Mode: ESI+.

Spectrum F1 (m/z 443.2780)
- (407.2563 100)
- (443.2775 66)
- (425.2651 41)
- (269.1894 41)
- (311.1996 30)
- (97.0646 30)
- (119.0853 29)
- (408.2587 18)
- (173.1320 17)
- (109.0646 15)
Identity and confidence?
The ion is C27H39O5+. Estimated probability 1.00. RT = 6.4 min.
Fragment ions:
  97.0646 = C6H9O+
  109.0646 = C7H9O+
  119.0853 = C9H11+
  173.1320 = C13H17+
  269.1894 = C19H25O+
  311.1996 = C21H27O2+
  407.2563 = C27H35O3+ (2 H2O lost)
  443.2775 = precursor

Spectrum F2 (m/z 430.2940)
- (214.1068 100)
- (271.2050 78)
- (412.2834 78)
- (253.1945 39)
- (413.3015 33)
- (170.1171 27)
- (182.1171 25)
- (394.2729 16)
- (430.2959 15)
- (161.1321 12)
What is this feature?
C26H39NO4, [M+H]+: CCC(C)c1c(O)c(C(=O)C2C3C(C)CC(C)CC3C=CC2C2(C)OC2C)c(O)n1C or an isomer (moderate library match). RT = 6.3 min.
Fragment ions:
  161.1321 = C12H17+
  170.1171 = C9H16NO2+
  182.1171 = C10H16NO2+
  214.1068 = C10H16NO4+
  394.2729 = C26H36NO2+ (2 H2O lost)
  412.2834 = C26H38NO3+ (H2O lost)
  430.2959 = precursor

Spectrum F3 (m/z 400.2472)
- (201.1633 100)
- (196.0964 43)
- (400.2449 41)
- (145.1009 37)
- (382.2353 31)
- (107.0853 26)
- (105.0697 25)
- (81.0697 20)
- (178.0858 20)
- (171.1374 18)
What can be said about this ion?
Tentative: Altersetin (C24H33NO4, [M+H]+), CC1(C(O)=C2C(=O)C(C(C)O)N=C2O)C(C=CC=CC)C=CC2CC(C)CCC21, or a close isomer. Could also be CC=CC=CC1C=CC2CC(C)CCC2C1(C)C(=O)c1c(O)[nH]c(C(C)O)c1O. RT = 6.6 min.
Fragment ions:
  81.0697 = C6H9+
  105.0697 = C8H9+
  107.0853 = C8H11+
  145.1009 = C11H13+
  178.0858 = C10H12NO2+
  196.0964 = C10H14NO3+
  201.1633 = C15H21+
  400.2449 = precursor

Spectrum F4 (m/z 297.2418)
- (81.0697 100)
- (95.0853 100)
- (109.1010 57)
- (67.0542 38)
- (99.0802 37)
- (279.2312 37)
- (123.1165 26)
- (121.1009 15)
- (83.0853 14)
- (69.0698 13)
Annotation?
The ion is C18H33O3+. Estimated probability 1.00. RT = 6.3 min.
Fragment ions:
  67.0542 = C5H7+
  69.0698 = C5H9+
  81.0697 = C6H9+
  83.0853 = C6H11+
  95.0853 = C7H11+
  99.0802 = C6H11O+
  109.1010 = C8H13+
  121.1009 = C9H13+
  123.1165 = C9H15+
  279.2312 = C18H31O2+ (H2O lost)

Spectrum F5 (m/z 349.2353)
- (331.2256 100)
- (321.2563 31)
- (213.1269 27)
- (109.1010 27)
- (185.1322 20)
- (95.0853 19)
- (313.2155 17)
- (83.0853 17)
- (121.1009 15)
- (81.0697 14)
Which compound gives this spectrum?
Ion C21H33O4+, likely [M+H]+ of C21H32O4; structure open. Estimated probability 0.91. RT = 6.3 min.
Fragment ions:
  81.0697 = C6H9+
  83.0853 = C6H11+
  95.0853 = C7H11+
  109.1010 = C8H13+
  121.1009 = C9H13+
  185.1322 = C14H17+
  313.2155 = C21H29O2+ (2 H2O lost)
  331.2256 = C21H31O3+ (H2O lost)

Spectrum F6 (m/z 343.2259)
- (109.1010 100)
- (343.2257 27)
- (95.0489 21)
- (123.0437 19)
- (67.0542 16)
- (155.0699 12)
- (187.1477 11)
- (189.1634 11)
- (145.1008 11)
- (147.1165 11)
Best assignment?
The ion is C22H31O3+. Estimated probability 1.00. RT = 6.6 min.
Fragment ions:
  67.0542 = C5H7+
  95.0489 = C6H7O+
  109.1010 = C8H13+
  123.0437 = C7H7O2+
  145.1008 = C11H13+
  147.1165 = C11H15+
  155.0699 = C8H11O3+
  187.1477 = C14H19+
  189.1634 = C14H21+
  343.2257 = precursor

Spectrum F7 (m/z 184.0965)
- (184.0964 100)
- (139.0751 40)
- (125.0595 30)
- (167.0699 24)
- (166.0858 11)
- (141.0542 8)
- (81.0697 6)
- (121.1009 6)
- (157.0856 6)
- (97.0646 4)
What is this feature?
Ion C9H14NO3+, likely [M+H]+ of C9H13NO3; structure open. Estimated probability 0.91. RT = 6.5 min.
Fragment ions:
  81.0697 = C6H9+
  97.0646 = C6H9O+ (C3H5NO2 lost)
  125.0595 = C7H9O2+ (C2H5NO lost)
  139.0751 = C8H11O2+ (CH3NO lost)
  141.0542 = C7H9O3+ (C2H5N lost)
  157.0856 = C8H13O3+ (HCN lost)
  166.0858 = C9H12NO2+ (H2O lost)
  167.0699 = C9H11O3+ (NH3 lost)
  184.0964 = precursor
Ranked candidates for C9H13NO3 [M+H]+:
  3-Aipta, CC(=O)C1=C(O)C(C(C)C)NC1=O, p=0.15
  none of these, p=0.85

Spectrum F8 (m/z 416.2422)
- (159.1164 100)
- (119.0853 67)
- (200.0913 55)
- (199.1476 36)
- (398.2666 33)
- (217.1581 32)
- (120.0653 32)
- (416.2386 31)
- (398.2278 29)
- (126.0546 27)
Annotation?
Ion C24H34NO5+, likely [M+H]+ of C24H33NO5; structure open. Estimated probability 0.94. RT = 6.3 min.
Fragment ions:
  119.0853 = C9H11+
  120.0653 = C4H10NO3+
  126.0546 = C6H8NO2+
  159.1164 = C12H15+
  199.1476 = C15H19+
  200.0913 = C9H14NO4+
  217.1581 = C15H21O+
  416.2386 = precursor

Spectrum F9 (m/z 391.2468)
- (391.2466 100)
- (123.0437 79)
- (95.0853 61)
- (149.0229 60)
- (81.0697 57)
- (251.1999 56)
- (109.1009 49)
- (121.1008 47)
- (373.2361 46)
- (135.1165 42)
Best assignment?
The ion is C23H35O5+. Estimated probability 1.00. RT = 6.6 min.
Fragment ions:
  81.0697 = C6H9+
  95.0853 = C7H11+
  109.1009 = C8H13+
  121.1008 = C9H13+
  123.0437 = C7H7O2+
  135.1165 = C10H15+
  149.0229 = C8H5O3+
  251.1999 = C16H27O2+
  373.2361 = C23H33O4+ (H2O lost)
  391.2466 = precursor

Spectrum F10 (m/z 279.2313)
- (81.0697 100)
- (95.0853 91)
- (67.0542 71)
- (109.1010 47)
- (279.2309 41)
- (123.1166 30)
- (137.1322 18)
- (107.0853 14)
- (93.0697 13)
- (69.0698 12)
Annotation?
The ion is C18H31O2+. Estimated probability 1.00. RT = 6.5 min.
Fragment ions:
  67.0542 = C5H7+
  69.0698 = C5H9+
  81.0697 = C6H9+
  93.0697 = C7H9+
  95.0853 = C7H11+
  107.0853 = C8H11+
  109.1010 = C8H13+
  123.1166 = C9H15+
  137.1322 = C10H17+
  279.2309 = precursor

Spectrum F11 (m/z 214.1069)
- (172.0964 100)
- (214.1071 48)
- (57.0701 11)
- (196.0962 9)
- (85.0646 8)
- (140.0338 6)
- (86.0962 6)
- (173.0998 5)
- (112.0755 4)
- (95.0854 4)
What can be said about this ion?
The ion is C10H16NO4+. Possibly formed in the source. Estimated probability 1.00. RT = 6.3 min.
Fragment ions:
  57.0701 = C4H9+
  85.0646 = C5H9O+
  86.0962 = C5H12N+
  140.0338 = C6H6NO3+ (C4H10O lost)
  172.0964 = C8H14NO3+ (C2H2O lost)
  196.0962 = C10H14NO3+ (H2O lost)
  214.1071 = precursor

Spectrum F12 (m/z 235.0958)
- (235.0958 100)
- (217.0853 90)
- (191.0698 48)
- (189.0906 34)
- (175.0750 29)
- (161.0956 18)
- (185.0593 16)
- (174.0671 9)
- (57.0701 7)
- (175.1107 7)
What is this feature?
Ion C13H15O4+, likely [M+H]+ of C13H14O4; structure open. Estimated probability 0.84. RT = 6.4 min.
Fragment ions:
  57.0701 = C4H9+
  161.0956 = C11H13O+ (C2H2O3 lost)
  174.0671 = C11H10O2+•
  175.0750 = C11H11O2+ (C2H4O2 lost)
  185.0593 = C12H9O2+ (CH6O2 lost)
  189.0906 = C12H13O2+ (CH2O2 lost)
  191.0698 = C11H11O3+ (C2H4O lost)
  217.0853 = C13H13O3+ (H2O lost)
  235.0958 = precursor

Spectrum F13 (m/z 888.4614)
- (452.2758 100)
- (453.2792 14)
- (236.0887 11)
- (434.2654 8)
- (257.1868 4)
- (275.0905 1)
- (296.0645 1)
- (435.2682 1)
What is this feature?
Unassigned. RT = 6.4 min

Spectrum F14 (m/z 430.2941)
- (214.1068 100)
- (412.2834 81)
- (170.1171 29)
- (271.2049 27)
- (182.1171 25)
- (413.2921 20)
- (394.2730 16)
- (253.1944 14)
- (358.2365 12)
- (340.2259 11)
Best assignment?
[M+H]+ of C26H39NO4; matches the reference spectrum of CCC(C)c1c(O)c(C(=O)C2C3C(C)CC(C)CC3C=CC2C2(C)OC2C)c(O)n1C. RT = 6.6 min.
Fragment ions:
  170.1171 = C9H16NO2+
  182.1171 = C10H16NO2+
  214.1068 = C10H16NO4+
  340.2259 = C22H30NO2+ (C4H10O2 lost)
  358.2365 = C22H32NO3+ (C4H8O lost)
  394.2730 = C26H36NO2+ (2 H2O lost)
  412.2834 = C26H38NO3+ (H2O lost)

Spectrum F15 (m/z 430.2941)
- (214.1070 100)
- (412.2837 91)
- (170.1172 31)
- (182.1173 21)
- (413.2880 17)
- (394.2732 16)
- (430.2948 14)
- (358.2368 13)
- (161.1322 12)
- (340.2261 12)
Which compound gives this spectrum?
C26H39NO4, [M+H]+, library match (level 2). SMILES CCC(C)c1c(O)c(C(=O)C2C3C(C)CC(C)CC3C=CC2C2(C)OC2C)c(O)n1C. RT = 6.4 min.
Fragment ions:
  161.1322 = C12H17+
  170.1172 = C9H16NO2+
  182.1173 = C10H16NO2+
  214.1070 = C10H16NO4+
  340.2261 = C22H30NO2+ (C4H10O2 lost)
  358.2368 = C22H32NO3+ (C4H8O lost)
  394.2732 = C26H36NO2+ (2 H2O lost)
  412.2837 = C26H38NO3+ (H2O lost)
  430.2948 = precursor

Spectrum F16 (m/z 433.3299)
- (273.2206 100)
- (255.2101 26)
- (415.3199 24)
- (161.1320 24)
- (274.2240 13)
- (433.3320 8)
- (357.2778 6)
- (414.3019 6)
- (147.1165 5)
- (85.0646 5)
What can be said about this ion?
Ion C27H45O4+, likely [M+H]+ of C27H44O4; structure open. Estimated probability 0.96. RT = 6.5 min.
Fragment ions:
  85.0646 = C5H9O+
  147.1165 = C11H15+
  161.1320 = C12H17+
  255.2101 = C19H27+
  273.2206 = C19H29O+
  357.2778 = C24H37O2+ (C3H8O2 lost)
  415.3199 = C27H43O3+ (H2O lost)
  433.3320 = precursor

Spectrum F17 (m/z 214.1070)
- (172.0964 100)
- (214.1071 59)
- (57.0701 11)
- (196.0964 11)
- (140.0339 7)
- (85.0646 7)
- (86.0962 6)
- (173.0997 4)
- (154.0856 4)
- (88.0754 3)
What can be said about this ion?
The ion is C10H16NO4+. Estimated probability 1.00. RT = 6.5 min.
Fragment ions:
  57.0701 = C4H9+
  85.0646 = C5H9O+
  86.0962 = C5H12N+
  140.0339 = C6H6NO3+ (C4H10O lost)
  172.0964 = C8H14NO3+ (C2H2O lost)
  196.0964 = C10H14NO3+ (H2O lost)
  214.1071 = precursor

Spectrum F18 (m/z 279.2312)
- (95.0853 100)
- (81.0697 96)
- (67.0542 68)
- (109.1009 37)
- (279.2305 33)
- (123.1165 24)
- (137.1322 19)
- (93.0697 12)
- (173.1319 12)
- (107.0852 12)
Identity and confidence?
The ion is C18H31O2+. Estimated probability 1.00. RT = 6.7 min.
Fragment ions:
  67.0542 = C5H7+
  81.0697 = C6H9+
  93.0697 = C7H9+
  95.0853 = C7H11+
  107.0852 = C8H11+
  109.1009 = C8H13+
  123.1165 = C9H15+
  137.1322 = C10H17+
  279.2305 = precursor

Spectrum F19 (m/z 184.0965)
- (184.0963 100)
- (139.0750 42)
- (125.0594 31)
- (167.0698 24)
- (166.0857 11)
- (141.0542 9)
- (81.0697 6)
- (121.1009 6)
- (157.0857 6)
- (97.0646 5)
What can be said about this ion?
Ion C9H14NO3+, likely [M+H]+ of C9H13NO3; structure open. Estimated probability 0.91. RT = 6.3 min.
Fragment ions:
  81.0697 = C6H9+
  97.0646 = C6H9O+ (C3H5NO2 lost)
  125.0594 = C7H9O2+ (C2H5NO lost)
  139.0750 = C8H11O2+ (CH3NO lost)
  141.0542 = C7H9O3+ (C2H5N lost)
  157.0857 = C8H13O3+ (HCN lost)
  166.0857 = C9H12NO2+ (H2O lost)
  167.0698 = C9H11O3+ (NH3 lost)
  184.0963 = precursor
Ranked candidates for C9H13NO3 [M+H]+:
  3-Aipta, CC(=O)C1=C(O)C(C(C)C)NC1=O, p=0.15
  none of these, p=0.85

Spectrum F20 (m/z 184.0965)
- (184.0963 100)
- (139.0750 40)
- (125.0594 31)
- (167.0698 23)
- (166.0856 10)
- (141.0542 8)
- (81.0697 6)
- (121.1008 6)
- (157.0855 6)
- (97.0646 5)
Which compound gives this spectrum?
Ion C9H14NO3+, likely [M+H]+ of C9H13NO3; structure open. Estimated probability 0.91. RT = 6.6 min.
Fragment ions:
  81.0697 = C6H9+
  97.0646 = C6H9O+ (C3H5NO2 lost)
  125.0594 = C7H9O2+ (C2H5NO lost)
  139.0750 = C8H11O2+ (CH3NO lost)
  141.0542 = C7H9O3+ (C2H5N lost)
  157.0855 = C8H13O3+ (HCN lost)
  166.0856 = C9H12NO2+ (H2O lost)
  167.0698 = C9H11O3+ (NH3 lost)
  184.0963 = precursor
Ranked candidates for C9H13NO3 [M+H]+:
  3-Aipta, CC(=O)C1=C(O)C(C(C)C)NC1=O, p=0.15
  none of these, p=0.85

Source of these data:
Organism or sample type: Alternaria
Instrument: Q Exactive
Study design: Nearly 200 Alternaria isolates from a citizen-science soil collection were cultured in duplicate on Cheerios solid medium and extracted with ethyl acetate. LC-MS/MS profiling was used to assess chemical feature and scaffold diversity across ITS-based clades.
Time: 3 weeks
Extract: ethyl acetate
Method: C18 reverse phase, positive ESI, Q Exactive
Material: fungal culture extract
Project: Chemical and Genetic Fungal Diversity
Keywords: LCMS, ALTERNARIA
